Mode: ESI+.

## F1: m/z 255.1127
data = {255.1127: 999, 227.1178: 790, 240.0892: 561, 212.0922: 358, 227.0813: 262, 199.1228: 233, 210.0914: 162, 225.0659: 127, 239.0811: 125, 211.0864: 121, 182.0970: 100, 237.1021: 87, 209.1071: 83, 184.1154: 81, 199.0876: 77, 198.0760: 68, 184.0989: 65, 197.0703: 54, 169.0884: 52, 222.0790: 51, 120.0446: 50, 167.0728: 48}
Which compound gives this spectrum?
C15H15N2O2+; most likely C15H14N2O2 as [M+H]+. No structure assigned. RT = 7.4 min.
Peaks: m/z 120.0446 C7H6NO+; m/z 182.0970 C13H12N+; m/z 199.0876 C12H11N2O+; m/z 199.1228 C13H15N2+; m/z 209.1071 C14H13N2+; m/z 210.0914 C14H12NO+; m/z 211.0864 C13H11N2O+; m/z 225.0659 C13H9N2O2+; m/z 227.0813 C13H11N2O2+; m/z 227.1178 C14H15N2O+; m/z 237.1021 C15H13N2O+; m/z 240.0892 C14H12N2O2+•; m/z 255.1127 C15H15N2O2+ precursor

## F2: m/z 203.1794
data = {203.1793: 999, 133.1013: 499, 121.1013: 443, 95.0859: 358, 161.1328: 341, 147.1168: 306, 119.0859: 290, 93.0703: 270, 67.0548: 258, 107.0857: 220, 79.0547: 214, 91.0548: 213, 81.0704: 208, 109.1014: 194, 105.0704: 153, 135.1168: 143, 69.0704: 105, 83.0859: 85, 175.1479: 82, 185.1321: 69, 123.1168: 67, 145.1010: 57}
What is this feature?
Composition C15H23+; not identified further. RT = 7.4 min.
Peaks: m/z 67.0548 C5H7+; m/z 69.0704 C5H9+; m/z 79.0547 C6H7+; m/z 81.0704 C6H9+; m/z 83.0859 C6H11+; m/z 91.0548 C7H7+; m/z 93.0703 C7H9+; m/z 95.0859 C7H11+; m/z 105.0704 C8H9+; m/z 107.0857 C8H11+; m/z 109.1014 C8H13+; m/z 119.0859 C9H11+; m/z 121.1013 C9H13+; m/z 123.1168 C9H15+; m/z 133.1013 C10H13+; m/z 135.1168 C10H15+; m/z 145.1010 C11H13+; m/z 147.1168 C11H15+; m/z 161.1328 C12H17+; m/z 175.1479 C13H19+; m/z 203.1793 C15H23+ precursor

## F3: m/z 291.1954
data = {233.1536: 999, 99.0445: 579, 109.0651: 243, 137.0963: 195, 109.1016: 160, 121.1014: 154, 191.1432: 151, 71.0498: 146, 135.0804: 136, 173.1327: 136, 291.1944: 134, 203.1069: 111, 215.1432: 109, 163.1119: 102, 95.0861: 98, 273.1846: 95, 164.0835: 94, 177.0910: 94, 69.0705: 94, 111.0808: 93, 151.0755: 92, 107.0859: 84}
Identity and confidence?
Composition C18H27O3+; not identified further. RT = 7.6 min.
Peaks: m/z 69.0705 C5H9+; m/z 71.0498 C4H7O+; m/z 95.0861 C7H11+; m/z 99.0445 C5H7O2+; m/z 107.0859 C8H11+; m/z 109.0651 C7H9O+; m/z 109.1016 C8H13+; m/z 111.0808 C7H11O+; m/z 121.1014 C9H13+; m/z 135.0804 C9H11O+; m/z 137.0963 C9H13O+; m/z 151.0755 C9H11O2+; m/z 163.1119 C11H15O+; m/z 173.1327 C13H17+; m/z 177.0910 C11H13O2+; m/z 191.1432 C13H19O+; m/z 203.1069 C13H15O2+; m/z 215.1432 C15H19O+; m/z 233.1536 C15H21O2+; m/z 273.1846 C18H25O2+; m/z 291.1944 C18H27O3+ precursor

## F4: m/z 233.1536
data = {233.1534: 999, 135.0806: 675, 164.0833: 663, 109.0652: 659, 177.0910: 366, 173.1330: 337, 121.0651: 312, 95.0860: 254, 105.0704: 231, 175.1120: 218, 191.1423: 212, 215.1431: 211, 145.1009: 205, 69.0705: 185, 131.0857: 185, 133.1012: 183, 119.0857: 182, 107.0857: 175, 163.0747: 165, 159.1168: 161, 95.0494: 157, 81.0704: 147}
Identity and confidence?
Composition C15H21O2+; not identified further. May be an in-source fragment of F3. RT = 7.6 min.
Peaks: m/z 69.0705 C5H9+; m/z 81.0704 C6H9+; m/z 95.0494 C6H7O+; m/z 95.0860 C7H11+; m/z 105.0704 C8H9+; m/z 107.0857 C8H11+; m/z 109.0652 C7H9O+; m/z 119.0857 C9H11+; m/z 121.0651 C8H9O+; m/z 131.0857 C10H11+; m/z 133.1012 C10H13+; m/z 135.0806 C9H11O+; m/z 145.1009 C11H13+; m/z 159.1168 C12H15+; m/z 164.0833 C10H12O2+•; m/z 173.1330 C13H17+; m/z 175.1120 C12H15O+; m/z 177.0910 C11H13O2+; m/z 215.1431 C15H19O+; m/z 233.1534 C15H21O2+ precursor

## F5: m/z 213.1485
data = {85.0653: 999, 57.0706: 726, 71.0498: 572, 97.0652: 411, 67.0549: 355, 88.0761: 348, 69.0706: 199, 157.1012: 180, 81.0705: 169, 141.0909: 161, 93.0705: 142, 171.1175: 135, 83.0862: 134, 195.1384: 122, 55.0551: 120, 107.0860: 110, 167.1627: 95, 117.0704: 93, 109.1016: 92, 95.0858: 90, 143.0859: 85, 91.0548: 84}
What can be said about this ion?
Composition C12H21O3+; not identified further. RT = 7.6 min.
Peaks: m/z 55.0551 C4H7+; m/z 57.0706 C4H9+; m/z 67.0549 C5H7+; m/z 69.0706 C5H9+; m/z 71.0498 C4H7O+; m/z 81.0705 C6H9+; m/z 83.0862 C6H11+; m/z 85.0653 C5H9O+; m/z 91.0548 C7H7+; m/z 93.0705 C7H9+; m/z 95.0858 C7H11+; m/z 97.0652 C6H9O+; m/z 107.0860 C8H11+; m/z 109.1016 C8H13+; m/z 117.0704 C9H9+; m/z 141.0909 C8H13O2+; m/z 143.0859 C11H11+; m/z 195.1384 C12H19O2+
Candidates for C12H22O4 [M+H-H2O]+, with the chance of each: Dodecanedioic acid, O=C(O)CCCCCCCCCCC(=O)O 15%; none of these 85%

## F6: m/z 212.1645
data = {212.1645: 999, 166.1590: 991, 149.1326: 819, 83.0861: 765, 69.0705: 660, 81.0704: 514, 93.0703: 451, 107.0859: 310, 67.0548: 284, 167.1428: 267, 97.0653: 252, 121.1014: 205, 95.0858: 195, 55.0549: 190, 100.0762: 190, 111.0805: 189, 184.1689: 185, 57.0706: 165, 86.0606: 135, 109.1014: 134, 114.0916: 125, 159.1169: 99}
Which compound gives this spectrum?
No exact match. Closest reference: Dodecanedioic acid, O=C(O)CCCCCCCCCCC(=O)O ([M+H-H2O]+ 213.1485), shifted by -0.9840 (+HN -O). That gives C12H22NO2+. Probably O replaced by NH (such as acid to amide); the site is not known. The formula is firmer than the structure. RT = 7.6 min.
Peaks: m/z 55.0549 C4H7+; m/z 57.0706 C4H9+; m/z 67.0548 C5H7+; m/z 69.0705 C5H9+; m/z 81.0704 C6H9+; m/z 83.0861 C6H11+; m/z 93.0703 C7H9+; m/z 95.0858 C7H11+; m/z 97.0653 C6H9O+; m/z 107.0859 C8H11+; m/z 109.1014 C8H13+; m/z 111.0805 C7H11O+; m/z 114.0916 C6H12NO+; m/z 121.1014 C9H13+; m/z 149.1326 C11H17+; m/z 159.1169 C12H15+; m/z 166.1590 C11H20N+; m/z 167.1428 C11H19O+; m/z 212.1645 C12H22NO2+ precursor

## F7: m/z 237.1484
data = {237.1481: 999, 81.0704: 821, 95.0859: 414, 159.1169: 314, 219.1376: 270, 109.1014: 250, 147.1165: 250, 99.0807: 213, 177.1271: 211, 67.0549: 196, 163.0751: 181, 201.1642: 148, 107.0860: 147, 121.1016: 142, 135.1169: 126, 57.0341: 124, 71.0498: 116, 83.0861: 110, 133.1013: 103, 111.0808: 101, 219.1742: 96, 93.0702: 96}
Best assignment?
Composition C14H21O3+; not identified further. RT = 7.7 min.
Peaks: m/z 57.0341 C3H5O+; m/z 67.0549 C5H7+; m/z 71.0498 C4H7O+; m/z 81.0704 C6H9+; m/z 83.0861 C6H11+; m/z 93.0702 C7H9+; m/z 95.0859 C7H11+; m/z 99.0807 C6H11O+; m/z 107.0860 C8H11+; m/z 109.1014 C8H13+; m/z 111.0808 C7H11O+; m/z 121.1016 C9H13+; m/z 133.1013 C10H13+; m/z 135.1169 C10H15+; m/z 147.1165 C11H15+; m/z 159.1169 C12H15+; m/z 163.0751 C10H11O2+; m/z 177.1271 C12H17O+; m/z 219.1376 C14H19O2+; m/z 237.1481 C14H21O3+ precursor

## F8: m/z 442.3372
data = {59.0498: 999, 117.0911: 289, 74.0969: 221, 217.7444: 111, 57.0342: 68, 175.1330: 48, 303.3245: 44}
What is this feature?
Composition C21H48NO8+; not identified further. Class: Organooxygen compounds. RT = 7.7 min.
Peaks: m/z 57.0342 C3H5O+; m/z 59.0498 C3H7O+; m/z 117.0911 C6H13O2+; m/z 175.1330 C9H19O3+

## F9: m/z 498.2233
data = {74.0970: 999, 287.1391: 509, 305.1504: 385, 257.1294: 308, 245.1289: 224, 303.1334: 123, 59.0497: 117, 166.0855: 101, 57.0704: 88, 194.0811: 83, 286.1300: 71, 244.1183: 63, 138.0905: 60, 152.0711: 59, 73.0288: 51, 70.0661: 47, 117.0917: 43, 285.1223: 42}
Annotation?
Composition C26H32N3O7+; not identified further. Class: Tetrapyrroles and derivatives. RT = 7.7 min.
Peaks: m/z 57.0704 C4H9+; m/z 59.0497 C3H7O+; m/z 70.0661 C4H8N+; m/z 73.0288 C3H5O2+; m/z 74.0970 C4H12N+; m/z 117.0917 C6H13O2+; m/z 152.0711 C8H10NO2+; m/z 194.0811 C10H12NO3+; m/z 244.1183 C11H18NO5+; m/z 245.1289 C14H17N2O2+; m/z 257.1294 C15H17N2O2+; m/z 286.1300 C13H20NO6+; m/z 287.1391 C16H19N2O3+; m/z 305.1504 C16H21N2O4+

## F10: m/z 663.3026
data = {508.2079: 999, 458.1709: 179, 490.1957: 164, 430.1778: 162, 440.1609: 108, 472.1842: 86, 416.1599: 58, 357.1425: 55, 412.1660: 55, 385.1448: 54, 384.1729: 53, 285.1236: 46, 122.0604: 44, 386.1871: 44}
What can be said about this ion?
No confident match or formula. RT = 7.7 min

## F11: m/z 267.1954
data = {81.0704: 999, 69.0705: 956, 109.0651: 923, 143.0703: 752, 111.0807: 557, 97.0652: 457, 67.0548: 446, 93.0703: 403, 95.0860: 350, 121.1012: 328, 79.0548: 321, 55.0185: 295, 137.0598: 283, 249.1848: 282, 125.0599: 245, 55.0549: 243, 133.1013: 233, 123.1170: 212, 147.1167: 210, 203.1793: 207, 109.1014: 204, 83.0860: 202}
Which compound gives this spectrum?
Composition C16H27O3+; not identified further. RT = 7.8 min.
Peaks: m/z 55.0185 C3H3O+; m/z 55.0549 C4H7+; m/z 67.0548 C5H7+; m/z 69.0705 C5H9+; m/z 79.0548 C6H7+; m/z 81.0704 C6H9+; m/z 83.0860 C6H11+; m/z 93.0703 C7H9+; m/z 95.0860 C7H11+; m/z 97.0652 C6H9O+; m/z 109.0651 C7H9O+; m/z 109.1014 C8H13+; m/z 111.0807 C7H11O+; m/z 121.1012 C9H13+; m/z 123.1170 C9H15+; m/z 125.0599 C7H9O2+; m/z 133.1013 C10H13+; m/z 137.0598 C8H9O2+; m/z 143.0703 C7H11O3+; m/z 147.1167 C11H15+; m/z 203.1793 C15H23+; m/z 249.1848 C16H25O2+

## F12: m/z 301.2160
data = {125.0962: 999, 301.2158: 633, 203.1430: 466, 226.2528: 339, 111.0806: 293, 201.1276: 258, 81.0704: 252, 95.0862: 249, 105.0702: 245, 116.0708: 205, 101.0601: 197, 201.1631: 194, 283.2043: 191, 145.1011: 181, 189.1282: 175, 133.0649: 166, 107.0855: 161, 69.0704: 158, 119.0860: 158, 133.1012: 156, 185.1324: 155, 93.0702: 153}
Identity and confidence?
Composition C20H29O2+; not identified further. RT = 7.8 min.
Peaks: m/z 69.0704 C5H9+; m/z 81.0704 C6H9+; m/z 93.0702 C7H9+; m/z 95.0862 C7H11+; m/z 101.0601 C5H9O2+; m/z 105.0702 C8H9+; m/z 107.0855 C8H11+; m/z 111.0806 C7H11O+; m/z 119.0860 C9H11+; m/z 125.0962 C8H13O+; m/z 133.0649 C9H9O+; m/z 133.1012 C10H13+; m/z 145.1011 C11H13+; m/z 185.1324 C14H17+; m/z 189.1282 C13H17O+; m/z 201.1276 C14H17O+; m/z 203.1430 C14H19O+; m/z 301.2158 C20H29O2+ precursor

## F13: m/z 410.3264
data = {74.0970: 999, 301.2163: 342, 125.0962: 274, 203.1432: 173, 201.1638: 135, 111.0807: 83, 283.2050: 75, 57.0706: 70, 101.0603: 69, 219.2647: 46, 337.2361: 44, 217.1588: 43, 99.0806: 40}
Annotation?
Composition C24H44NO4+; not identified further. RT = 7.8 min.
Peaks: m/z 57.0706 C4H9+; m/z 74.0970 C4H12N+; m/z 99.0806 C6H11O+; m/z 101.0603 C5H9O2+; m/z 111.0807 C7H11O+; m/z 125.0962 C8H13O+; m/z 201.1638 C15H21+; m/z 203.1432 C14H19O+; m/z 217.1588 C15H21O+

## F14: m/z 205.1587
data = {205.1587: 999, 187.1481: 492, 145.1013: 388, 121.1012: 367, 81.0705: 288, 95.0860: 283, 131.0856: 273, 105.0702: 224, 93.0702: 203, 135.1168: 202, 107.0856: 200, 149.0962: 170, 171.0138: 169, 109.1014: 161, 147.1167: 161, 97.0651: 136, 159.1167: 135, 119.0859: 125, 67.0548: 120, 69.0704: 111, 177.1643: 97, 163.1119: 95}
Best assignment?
Composition C14H21O+; not identified further. RT = 7.8 min.
Peaks: m/z 67.0548 C5H7+; m/z 69.0704 C5H9+; m/z 81.0705 C6H9+; m/z 93.0702 C7H9+; m/z 95.0860 C7H11+; m/z 97.0651 C6H9O+; m/z 105.0702 C8H9+; m/z 107.0856 C8H11+; m/z 109.1014 C8H13+; m/z 119.0859 C9H11+; m/z 121.1012 C9H13+; m/z 131.0856 C10H11+; m/z 135.1168 C10H15+; m/z 145.1013 C11H13+; m/z 147.1167 C11H15+; m/z 149.0962 C10H13O+; m/z 159.1167 C12H15+; m/z 163.1119 C11H15O+; m/z 177.1643 C13H21+; m/z 187.1481 C14H19+; m/z 205.1587 C14H21O+ precursor

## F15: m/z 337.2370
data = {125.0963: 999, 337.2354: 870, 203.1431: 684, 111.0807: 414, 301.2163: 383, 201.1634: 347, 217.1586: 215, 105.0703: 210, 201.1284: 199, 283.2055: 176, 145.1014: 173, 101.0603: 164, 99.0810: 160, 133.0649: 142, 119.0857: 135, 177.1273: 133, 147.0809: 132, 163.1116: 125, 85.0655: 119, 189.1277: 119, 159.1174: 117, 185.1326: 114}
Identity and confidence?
No confident match or formula. RT = 7.8 min

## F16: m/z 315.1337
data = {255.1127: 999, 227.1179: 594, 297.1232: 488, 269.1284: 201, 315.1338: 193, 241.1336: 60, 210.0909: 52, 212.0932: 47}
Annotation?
C17H19N2O4+; most likely C17H18N2O4 as [M+H]+. No structure assigned. RT = 7.8 min.
Peaks: m/z 210.0909 C14H12NO+; m/z 212.0932 C10H14NO4+; m/z 227.1179 C14H15N2O+; m/z 241.1336 C15H17N2O+; m/z 255.1127 C15H15N2O2+; m/z 269.1284 C16H17N2O2+; m/z 297.1232 C17H17N2O3+; m/z 315.1338 C17H19N2O4+ precursor

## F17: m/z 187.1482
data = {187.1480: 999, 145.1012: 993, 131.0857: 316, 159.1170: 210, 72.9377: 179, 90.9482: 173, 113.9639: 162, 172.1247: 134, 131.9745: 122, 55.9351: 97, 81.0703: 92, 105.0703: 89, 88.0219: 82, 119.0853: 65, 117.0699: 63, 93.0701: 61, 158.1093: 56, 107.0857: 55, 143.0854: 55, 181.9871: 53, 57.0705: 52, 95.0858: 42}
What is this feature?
Composition C14H19+; not identified further. RT = 7.8 min.
Peaks: m/z 57.0705 C4H9+; m/z 81.0703 C6H9+; m/z 93.0701 C7H9+; m/z 95.0858 C7H11+; m/z 105.0703 C8H9+; m/z 107.0857 C8H11+; m/z 117.0699 C9H9+; m/z 119.0853 C9H11+; m/z 131.0857 C10H11+; m/z 143.0854 C11H11+; m/z 145.1012 C11H13+; m/z 159.1170 C12H15+; m/z 172.1247 C13H16+•; m/z 187.1480 C14H19+ precursor

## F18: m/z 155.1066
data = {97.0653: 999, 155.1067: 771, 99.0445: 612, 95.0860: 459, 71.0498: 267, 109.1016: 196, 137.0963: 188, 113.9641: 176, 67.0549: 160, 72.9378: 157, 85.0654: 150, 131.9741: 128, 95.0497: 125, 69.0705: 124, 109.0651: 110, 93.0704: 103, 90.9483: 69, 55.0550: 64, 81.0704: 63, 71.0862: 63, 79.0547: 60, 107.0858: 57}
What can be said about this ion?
Composition C9H15O2+; not identified further. RT = 7.8 min.
Peaks: m/z 55.0550 C4H7+; m/z 67.0549 C5H7+; m/z 69.0705 C5H9+; m/z 71.0498 C4H7O+; m/z 71.0862 C5H11+; m/z 79.0547 C6H7+; m/z 81.0704 C6H9+; m/z 85.0654 C5H9O+; m/z 93.0704 C7H9+; m/z 95.0497 C6H7O+; m/z 95.0860 C7H11+; m/z 97.0653 C6H9O+; m/z 99.0445 C5H7O2+; m/z 107.0858 C8H11+; m/z 109.0651 C7H9O+; m/z 109.1016 C8H13+; m/z 137.0963 C9H13O+; m/z 155.1067 C9H15O2+ precursor

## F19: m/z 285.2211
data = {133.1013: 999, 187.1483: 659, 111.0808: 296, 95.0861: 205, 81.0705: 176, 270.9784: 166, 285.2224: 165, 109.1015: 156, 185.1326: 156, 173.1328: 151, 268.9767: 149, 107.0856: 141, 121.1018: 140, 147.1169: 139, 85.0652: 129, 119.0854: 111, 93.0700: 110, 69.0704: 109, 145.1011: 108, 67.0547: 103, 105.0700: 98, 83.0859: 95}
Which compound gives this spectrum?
Composition C20H29O+; not identified further. RT = 7.9 min.
Peaks: m/z 67.0547 C5H7+; m/z 69.0704 C5H9+; m/z 81.0705 C6H9+; m/z 83.0859 C6H11+; m/z 85.0652 C5H9O+; m/z 93.0700 C7H9+; m/z 95.0861 C7H11+; m/z 105.0700 C8H9+; m/z 107.0856 C8H11+; m/z 109.1015 C8H13+; m/z 111.0808 C7H11O+; m/z 119.0854 C9H11+; m/z 121.1018 C9H13+; m/z 133.1013 C10H13+; m/z 145.1011 C11H13+; m/z 147.1169 C11H15+; m/z 173.1328 C13H17+; m/z 185.1326 C14H17+; m/z 187.1483 C14H19+; m/z 285.2224 C20H29O+ precursor

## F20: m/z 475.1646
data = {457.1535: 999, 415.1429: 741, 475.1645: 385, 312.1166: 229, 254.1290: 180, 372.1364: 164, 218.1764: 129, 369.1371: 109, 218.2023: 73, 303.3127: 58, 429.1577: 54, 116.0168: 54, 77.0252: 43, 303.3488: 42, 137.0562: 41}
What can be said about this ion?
Not annotated. RT = 7.9 min

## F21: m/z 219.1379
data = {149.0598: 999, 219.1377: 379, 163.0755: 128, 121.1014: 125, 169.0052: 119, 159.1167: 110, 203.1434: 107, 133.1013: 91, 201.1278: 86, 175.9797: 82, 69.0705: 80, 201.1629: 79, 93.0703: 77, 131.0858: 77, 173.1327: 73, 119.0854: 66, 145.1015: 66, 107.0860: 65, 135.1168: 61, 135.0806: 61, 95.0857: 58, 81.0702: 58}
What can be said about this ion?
Composition C14H19O2+; not identified further. RT = 7.9 min.
Peaks: m/z 69.0705 C5H9+; m/z 81.0702 C6H9+; m/z 93.0703 C7H9+; m/z 95.0857 C7H11+; m/z 107.0860 C8H11+; m/z 119.0854 C9H11+; m/z 121.1014 C9H13+; m/z 131.0858 C10H11+; m/z 133.1013 C10H13+; m/z 135.0806 C9H11O+; m/z 135.1168 C10H15+; m/z 145.1015 C11H13+; m/z 149.0598 C9H9O2+; m/z 159.1167 C12H15+; m/z 163.0755 C10H11O2+; m/z 173.1327 C13H17+; m/z 201.1278 C14H17O+; m/z 219.1377 C14H19O2+ precursor

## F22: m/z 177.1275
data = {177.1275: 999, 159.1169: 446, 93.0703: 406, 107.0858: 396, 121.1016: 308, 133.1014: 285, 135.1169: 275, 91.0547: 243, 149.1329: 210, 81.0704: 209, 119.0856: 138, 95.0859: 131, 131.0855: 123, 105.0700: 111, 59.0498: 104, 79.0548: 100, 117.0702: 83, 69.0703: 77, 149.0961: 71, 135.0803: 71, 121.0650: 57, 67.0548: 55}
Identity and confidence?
Composition C12H17O+; not identified further. RT = 7.9 min.
Peaks: m/z 59.0498 C3H7O+; m/z 67.0548 C5H7+; m/z 69.0703 C5H9+; m/z 79.0548 C6H7+; m/z 81.0704 C6H9+; m/z 91.0547 C7H7+; m/z 93.0703 C7H9+; m/z 95.0859 C7H11+; m/z 105.0700 C8H9+; m/z 107.0858 C8H11+; m/z 117.0702 C9H9+; m/z 119.0856 C9H11+; m/z 121.0650 C8H9O+; m/z 121.1016 C9H13+; m/z 131.0855 C10H11+; m/z 133.1014 C10H13+; m/z 135.0803 C9H11O+; m/z 135.1169 C10H15+; m/z 149.0961 C10H13O+; m/z 149.1329 C11H17+; m/z 159.1169 C12H15+; m/z 177.1275 C12H17O+ precursor

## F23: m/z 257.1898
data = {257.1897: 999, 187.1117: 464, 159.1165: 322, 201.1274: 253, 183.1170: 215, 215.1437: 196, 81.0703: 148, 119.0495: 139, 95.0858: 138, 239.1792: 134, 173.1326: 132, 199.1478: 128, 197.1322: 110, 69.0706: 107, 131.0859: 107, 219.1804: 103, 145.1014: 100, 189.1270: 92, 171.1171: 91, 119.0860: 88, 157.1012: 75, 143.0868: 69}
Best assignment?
Composition C18H25O+; not identified further. RT = 7.9 min.
Peaks: m/z 69.0706 C5H9+; m/z 81.0703 C6H9+; m/z 95.0858 C7H11+; m/z 119.0495 C8H7O+; m/z 119.0860 C9H11+; m/z 131.0859 C10H11+; m/z 143.0868 C11H11+; m/z 145.1014 C11H13+; m/z 157.1012 C12H13+; m/z 159.1165 C12H15+; m/z 171.1171 C13H15+; m/z 173.1326 C13H17+; m/z 183.1170 C14H15+; m/z 187.1117 C13H15O+; m/z 189.1270 C13H17O+; m/z 197.1322 C15H17+; m/z 199.1478 C15H19+; m/z 201.1274 C14H17O+; m/z 215.1437 C15H19O+; m/z 239.1792 C18H23+; m/z 257.1897 C18H25O+ precursor

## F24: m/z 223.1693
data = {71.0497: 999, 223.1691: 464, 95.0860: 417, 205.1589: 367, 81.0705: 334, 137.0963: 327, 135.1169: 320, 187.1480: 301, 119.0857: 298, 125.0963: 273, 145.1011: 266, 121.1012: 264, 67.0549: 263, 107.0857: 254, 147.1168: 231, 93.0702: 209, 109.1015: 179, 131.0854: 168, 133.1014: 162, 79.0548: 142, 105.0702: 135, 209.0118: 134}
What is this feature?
Composition C14H23O2+; not identified further. This ion alone may not settle the call. RT = 8.0 min.
Peaks: m/z 67.0549 C5H7+; m/z 71.0497 C4H7O+; m/z 79.0548 C6H7+; m/z 81.0705 C6H9+; m/z 93.0702 C7H9+; m/z 95.0860 C7H11+; m/z 105.0702 C8H9+; m/z 107.0857 C8H11+; m/z 109.1015 C8H13+; m/z 119.0857 C9H11+; m/z 121.1012 C9H13+; m/z 125.0963 C8H13O+; m/z 133.1014 C10H13+; m/z 135.1169 C10H15+; m/z 137.0963 C9H13O+; m/z 145.1011 C11H13+; m/z 147.1168 C11H15+; m/z 187.1480 C14H19+; m/z 205.1589 C14H21O+; m/z 223.1691 C14H23O2+ precursor

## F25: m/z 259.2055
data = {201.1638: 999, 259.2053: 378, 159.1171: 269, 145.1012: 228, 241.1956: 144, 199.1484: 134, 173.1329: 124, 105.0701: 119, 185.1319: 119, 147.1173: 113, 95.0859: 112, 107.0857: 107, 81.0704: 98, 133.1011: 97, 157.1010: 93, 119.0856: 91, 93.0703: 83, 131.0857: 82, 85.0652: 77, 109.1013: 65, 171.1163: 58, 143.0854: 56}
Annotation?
Composition C18H27O+; not identified further. RT = 8.0 min.
Peaks: m/z 81.0704 C6H9+; m/z 85.0652 C5H9O+; m/z 93.0703 C7H9+; m/z 95.0859 C7H11+; m/z 105.0701 C8H9+; m/z 107.0857 C8H11+; m/z 109.1013 C8H13+; m/z 119.0856 C9H11+; m/z 131.0857 C10H11+; m/z 133.1011 C10H13+; m/z 143.0854 C11H11+; m/z 145.1012 C11H13+; m/z 147.1173 C11H15+; m/z 157.1010 C12H13+; m/z 159.1171 C12H15+; m/z 171.1163 C13H15+; m/z 173.1329 C13H17+; m/z 199.1484 C15H19+; m/z 201.1638 C15H21+; m/z 241.1956 C18H25+; m/z 259.2053 C18H27O+ precursor

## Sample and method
Organism: Mastigocladus laminosus SAG 4.840
MS platform: Q Exactive HF
Material: culture supernatant
Setting: shaking flask culture
Extract: solid phase extraction
Study: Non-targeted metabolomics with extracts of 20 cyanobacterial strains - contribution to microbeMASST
Keywords: Cyanobacteria, Non-targeted metabolomics
MassIVE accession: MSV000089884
